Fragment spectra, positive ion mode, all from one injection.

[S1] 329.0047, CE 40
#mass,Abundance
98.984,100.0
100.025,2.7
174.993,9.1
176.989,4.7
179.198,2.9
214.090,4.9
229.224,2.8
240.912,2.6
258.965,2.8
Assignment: No annotation. Elutes at 440 s.

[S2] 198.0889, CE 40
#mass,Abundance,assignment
60.081,4.7,C3H10N+
71.073,2.3,
72.081,10.8,C4H10N+
74.928,3.5,
86.060,1.3,
86.096,25.9,C5H12N+
91.054,1.3,
100.112,100.0,C6H14N+ loss of H3PO4
113.000,6.9,CH6O4P+ loss of C5H11N
115.954,9.5,
115.964,2.9,
128.071,1.0,
133.965,9.6,
139.015,42.7,C3H8O4P+ loss of C3H9N
152.108,1.3,
180.076,1.2,
181.026,1.3,
184.073,2.0,
198.089,59.1,C6H17NO4P+ precursor
Assignment: The ion is C6H17NO4P+. (p = 0.97). Elutes at 442 s.

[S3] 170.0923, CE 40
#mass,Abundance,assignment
54.927,1.3,
56.050,1.4,C3H6N+
68.049,3.3,C4H6N+
83.060,10.4,C4H7N2+ loss of C3H5NO2
95.060,4.7,C5H7N2+ loss of C2H5NO2
96.068,56.5,
97.076,14.8,C5H9N2+ loss of C2H3NO2
109.076,53.0,C6H9N2+ loss of CH3NO2
124.087,96.3,C6H10N3+ loss of CH2O2
125.071,7.6,C6H9N2O+ loss of CH3NO
126.102,18.5,C6H12N3+ loss of CO2
153.066,3.0,C7H9N2O2+ loss of NH3
156.034,1.3,
170.092,100.0,C7H12N3O2+ precursor
Assignment: 3-methylhistidine, C7H11N3O2, [M+H]+, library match (level 2). SMILES Cn1cncc1CC(N)C(=O)O Alternative with the same formula: 1-Methyl-L-histidine (Cn1cnc(CC(N)C(=O)O)c1). Belongs to Carboxylic acids and derivatives. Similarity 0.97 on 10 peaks. Elutes at 445 s.

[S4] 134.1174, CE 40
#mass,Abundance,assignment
56.050,5.0,C3H6N+ loss of C3H10O2
58.065,39.7,C3H8N+ loss of C3H8O2
59.049,6.0,C3H7O+ loss of C3H9NO
70.065,21.7,C4H8N+ loss of C2H8O2
72.081,3.4,
74.060,31.0,
76.075,3.2,
86.096,9.6,
88.039,7.2,
88.070,2.9,
88.076,16.4,
98.060,6.0,
98.096,100.0,C6H12N+ loss of 2 H2O
116.071,16.8,
116.107,64.5,C6H14NO+ loss of H2O
134.117,96.8,C6H16NO2+ precursor
Assignment: [M+H]+ of C6H15NO2. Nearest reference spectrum Diisopropanolamine, CC(O)CNCC(C)O; the fit is partial, so an isomer is as likely. Ambiguous: CC(CO)NCCCO fits too. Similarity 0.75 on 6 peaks. Elutes at 445 s.

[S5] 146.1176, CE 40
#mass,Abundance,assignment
60.081,2.7,
82.065,3.6,
84.081,1.0,
87.044,6.5,C4H7O2+ loss of C3H9N
100.076,100.0,C5H10NO+ loss of C2H6O
122.970,1.1,
128.071,4.7,
146.117,7.4,C7H16NO2+ precursor
Assignment: The ion is C7H16NO2+. (p = 1.00). Elutes at 450 s.
Possible structures for C7H16NO2 [M]+ (probability): Acetylcholine, CC(=O)OCC[N+](C)(C)C: 0.20 | Deoxycarnitine, C[N+](C)(C)CCCC(=O)O: 0.13 | not listed: 0.67

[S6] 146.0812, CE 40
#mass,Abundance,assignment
60.081,6.9,C3H10N+ loss of C3H2O3
82.065,3.3,
87.044,18.4,C4H7O2+ loss of C2H5NO
100.076,100.0,C5H10NO+ loss of CH2O2
118.066,1.7,
121.966,1.6,
128.071,4.3,C6H10NO2+ loss of H2O
146.081,50.5,C6H12NO3+ precursor
Assignment: C6H12NO3+; most likely C6H11NO3 as [M+H]+. No structure assigned. Class: Carboxylic acids and derivatives. (p = 0.98). Elutes at 452 s.
Possible structures for C6H11NO3 [M+H]+ (probability): CN1CC(O)CC1C(=O)O: 0.11 | O=C(O)C1CCC(O)CN1: 0.03 | not listed: 0.86

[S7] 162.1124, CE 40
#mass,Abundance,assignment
57.034,0.7,
60.081,15.9,C3H10N+
85.028,10.3,C4H5O2+ loss of C3H11NO
102.091,8.8,C5H12NO+ loss of C2H4O2
103.039,27.7,C4H7O3+ loss of C3H9N
162.112,100.0,C7H16NO3+ precursor
Assignment: The ion is C7H16NO3+. (p = 1.00). Elutes at 457 s.

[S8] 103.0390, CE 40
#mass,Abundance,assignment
57.034,32.8,C3H5O+ loss of CH2O2
85.028,100.0,C4H5O2+ loss of H2O
86.060,23.7,
103.039,78.6,C4H7O3+ precursor
Assignment: The ion is C4H7O3+. May be an in-source fragment. (p = 1.00). Elutes at 457 s.

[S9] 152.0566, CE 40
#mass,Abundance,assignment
59.049,2.3,
73.065,1.4,
89.059,0.6,
109.051,0.9,C4H5N4+ loss of HNCO
110.035,6.7,C4H4N3O+ loss of CH2N2
117.082,0.5,
128.045,1.1,
135.030,19.2,C5H3N4O+ loss of NH3
143.009,0.6,
152.057,100.0,C5H6N5O+ precursor
Assignment: The ion is C5H6N5O+. (p = 1.00). Elutes at 459 s.

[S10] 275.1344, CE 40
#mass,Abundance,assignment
83.060,37.5,C4H7N2+
84.044,100.0,C4H6NO+
84.081,12.1,C5H10N+
101.071,6.6,C4H9N2O+
102.055,9.7,C4H8NO2+
104.032,3.8,
104.070,4.6,C4H10NO2+
128.082,7.1,C5H10N3O+
129.066,15.6,C5H9N2O2+
130.050,37.5,C5H8NO3+
142.869,4.2,
144.101,4.8,C7H14NO2+
144.993,7.8,
147.077,11.1,C5H11N2O3+
223.072,9.1,
234.076,14.4,
234.800,3.8,
240.098,16.9,C10H14N3O4+ loss of H2O + NH3
241.082,16.9,
257.124,54.4,C10H17N4O4+ loss of H2O
258.108,31.0,C10H16N3O5+ loss of NH3
275.132,4.8,C10H19N4O5+ precursor
Assignment: C10H19N4O5+; most likely C10H18N4O5 as [M+H]+. No structure assigned. (p = 0.97). Elutes at 460 s.
Possible structures for C10H18N4O5 [M+H]+ (probability): H-Gln-Gln-OH, NC(=O)CCC(N)C(=O)NC(CCC(N)=O)C(=O)O: 0.17 | Glutaminyl-Gamma-glutamate, NC(=O)CCC(N)C(=O)NC(=O)CCC(N)C(=O)O: 0.03 | not listed: 0.80

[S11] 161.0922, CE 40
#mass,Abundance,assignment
57.034,3.5,
58.063,1.2,
58.066,2.0,
60.081,60.8,C3H10N+
85.028,37.3,C4H5O2+ loss of C2H8N2O
102.091,32.8,C5H12NO+ loss of CHNO2
103.039,100.0,C4H7O3+ loss of C2H6N2
Assignment: The ion is C6H13N2O3+. (p = 1.00). Elutes at 464 s.

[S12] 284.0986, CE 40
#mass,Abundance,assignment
57.070,1.1,
88.076,1.7,
102.092,1.6,
110.035,1.7,
135.030,5.8,C5H3N4O+
136.062,1.8,
152.057,100.0,C5H6N5O+
153.040,3.8,
284.097,2.0,C10H14N5O5+ precursor
Assignment: C10H14N5O5+; most likely C10H13N5O5 as [M+H]+. No structure assigned. Class: Purine nucleosides. (p = 1.00). Elutes at 464 s.
Possible structures for C10H13N5O5 [M+H]+ (probability): Guanosine, Nc1nc2c(ncn2C2OC(CO)C(O)C2O)c(=O)[nH]1: 0.43 | not listed: 0.57

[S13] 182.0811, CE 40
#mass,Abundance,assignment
91.054,21.6,C7H7+ loss of C2H5NO3
95.049,7.2,C6H7O+ loss of C3H5NO2
119.049,30.9,C8H7O+ loss of CH5NO2
121.064,1.6,
123.044,46.4,C7H7O2+ loss of C2H5NO
136.076,100.0,C8H10NO+ loss of CH2O2
147.044,18.3,C9H7O2+ loss of H2O + NH3
165.054,44.2,C9H9O3+ loss of NH3
182.081,6.8,C9H12NO3+ precursor
Assignment: The ion is C9H12NO3+. Class: Carboxylic acids and derivatives. (p = 1.00). Elutes at 465 s.

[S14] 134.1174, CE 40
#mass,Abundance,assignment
58.065,48.9,C3H8N+ loss of C3H8O2
59.049,7.1,C3H7O+ loss of C3H9NO
60.891,4.4,
60.895,4.0,
70.065,13.6,C4H8N+ loss of C2H8O2
74.024,15.6,
74.060,54.4,C3H8NO+ loss of C3H8O
76.076,6.7,C3H10NO+ loss of C3H6O
79.054,19.8,
86.096,16.2,C5H12N+ loss of CH4O2
88.039,10.7,
88.076,100.0,C4H10NO+ loss of C2H6O
98.096,20.2,C6H12N+ loss of 2 H2O
106.065,17.4,
116.070,10.2,
116.107,47.7,C6H14NO+ loss of H2O
134.117,91.7,C6H16NO2+ precursor
Assignment: C6H16NO2+; most likely C6H15NO2 as [M+H]+. No structure assigned. (p = 0.85). Elutes at 466 s.
Possible structures for C6H15NO2 [M+H]+ (probability): Ethyl diethanolamine, CCN(CCO)CCO: 0.10 | Diisopropanolamine, CC(O)CNCC(C)O: 0.07 | 3-(3-hydroxypropylamino)propan-1-ol, OCCCNCCCO: 0.05 | not listed: 0.78

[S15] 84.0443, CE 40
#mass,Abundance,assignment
56.050,22.7,C3H6N+ loss of CO
59.912,3.0,
78.046,3.1,
84.044,100.0,C4H6NO+ precursor
Assignment: The ion is C4H6NO+. May be an in-source fragment. (p = 0.98). Elutes at 466 s.

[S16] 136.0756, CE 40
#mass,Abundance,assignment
57.982,1.9,
68.038,1.8,
91.054,100.0,C7H7+ loss of CH3NO
107.049,4.9,C7H7O+ loss of CH3N
109.065,2.0,
118.065,4.4,C8H8N+ loss of H2O
119.049,46.0,C8H7O+ loss of NH3
132.869,1.8,
136.076,66.3,C8H10NO+ precursor
Assignment: The ion is C8H10NO+. May be an in-source fragment. (p = 1.00). Elutes at 467 s.

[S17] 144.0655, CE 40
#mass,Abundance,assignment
58.029,14.1,C2H4NO+ loss of C4H6O2
58.065,2.2,C3H8N+ loss of C3H2O3
59.073,2.2,
69.033,3.5,C4H5O+ loss of C2H5NO2
70.065,1.7,C4H8N+ loss of C2H2O3
85.028,16.3,C4H5O2+ loss of C2H5NO
87.044,1.4,C4H7O2+ loss of C2H3NO
89.895,1.4,
95.013,2.8,C5H3O2+ loss of CH7NO
97.074,9.8,
98.060,13.3,C5H8NO+ loss of CH2O2
98.078,3.2,
116.071,23.5,C5H10NO2+ loss of CO
126.055,3.3,C6H8NO2+ loss of H2O
126.073,5.8,
144.065,100.0,C6H10NO3+ precursor
Assignment: The ion is C6H10NO3+. (p = 1.00). Elutes at 468 s.

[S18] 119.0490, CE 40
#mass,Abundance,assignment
58.065,2.4,
59.069,2.0,
59.073,2.5,
60.076,5.3,
65.039,4.2,C5H5+ loss of C3H2O
91.054,100.0,C7H7+ loss of CO
119.049,36.4,C8H7O+ precursor
Assignment: The ion is C8H7O+. (p = 1.00). Elutes at 469 s.
Possible structures (probability): Phenylacetic acid, O=C(O)Cc1ccccc1 as [M+H-H2O]+: 0.28 | Benzofuran, c1ccc2occc2c1 as [M+H]+: 0.07 | not listed: 0.65

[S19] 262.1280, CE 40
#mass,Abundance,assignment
60.081,12.3,C3H10N+
60.084,2.4,
85.028,100.0,C4H5O2+
90.973,2.8,
91.053,4.4,
101.023,5.5,C4H5O3+
103.038,5.9,C4H7O3+
115.101,2.3,
138.081,4.3,
144.101,3.1,C7H14NO2+
185.043,3.1,
186.964,2.8,
203.054,7.2,
216.137,3.3,
262.126,94.8,C11H20NO6+ precursor
Assignment: [M+H]+ of CAR 4:1;O2, C11H19NO6; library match, given at the level the spectrum supports. The places of the oxygens and of any double bond are not determined. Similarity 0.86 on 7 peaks. Elutes at 472 s.

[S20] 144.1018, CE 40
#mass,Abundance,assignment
58.029,17.1,C2H4NO+ loss of C5H10O
58.065,35.3,C3H8N+ loss of C4H6O2
58.930,3.4,
59.073,23.2,
70.065,5.0,C4H8N+ loss of C3H6O2
84.045,4.9,C4H6NO+ loss of C3H8O
85.028,15.5,C4H5O2+ loss of C3H9N
97.074,11.4,
98.060,34.4,C5H8NO+ loss of C2H6O
98.078,5.4,
98.097,3.2,C6H12N+ loss of CH2O2
98.104,4.3,
116.070,22.7,C5H10NO2+ loss of C2H4
126.055,7.9,
126.073,9.0,
131.026,4.3,
144.102,100.0,C7H14NO2+ precursor
Assignment: The ion is C7H14NO2+. (p = 1.00). Elutes at 472 s.
Possible structures for C7H14NO2 [M]+ (probability): 4-(trimethylammonio)but-2-enoate, C[N+](C)(C)CC=CC(=O)O: 0.13 | not listed: 0.87

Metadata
Mass spectrometer: Thermo Q Exactive HF-X Orbitrap
Sample metadata: run type: pooled QC; method: data-dependent MS/MS, positive mode; chromatography: HILIC; SeQuant ZIC- pHILIC (150 x 2.1mm,5um); material: Brain
Study: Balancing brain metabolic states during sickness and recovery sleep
